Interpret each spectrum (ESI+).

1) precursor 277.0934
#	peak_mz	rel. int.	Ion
1	277.0935	1000	C12H13N4O4+ precursor
2	249.0984	194	C11H13N4O3+
3	232.0716	507	C11H10N3O3+
4	214.0613	60	C11H8N3O2+
5	176.0819	738	C9H10N3O+
6	157.1544	45
7	78.0393	76
8	78.0354	62
-> The ion is C12H13N4O4+. Estimated probability 1.00. RT 0.4 min.

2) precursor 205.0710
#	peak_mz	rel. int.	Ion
1	159.1117	367
2	127.0389	485	C6H7O3+
3	118.0864	424
4	109.0285	863	C6H5O2+
5	99.0442	379	C5H7O2+
6	97.0285	1000	C5H5O2+
7	85.0286	522	C4H5O2+
8	72.0811	441
9	69.0339	376	C4H5O+
10	60.0449	643
-> The ion is C8H13O6+. Estimated probability 1.00. RT 0.3 min.

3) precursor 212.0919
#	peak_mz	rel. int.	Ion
1	212.0915	669	C10H14NO4+ precursor
2	195.0775	443
3	194.0810	1000	C10H12NO3+
4	167.0704	169	C9H11O3+
5	163.0388	186	C9H7O3+
6	162.0552	943	C9H8NO2+
7	134.0601	733	C8H8NO+
8	125.0711	170
9	106.0653	156	C7H8N+
10	98.0601	188	C5H8NO+
-> The ion is C10H14NO4+. Estimated probability 1.00. RT 0.4 min.

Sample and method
Organism: Homo sapiens
Acquired on: Q Exactive
Material: skin swab
Dataset: Pharm vs Control Skin study
Keywords: Skin, Metabolomics, Drugs
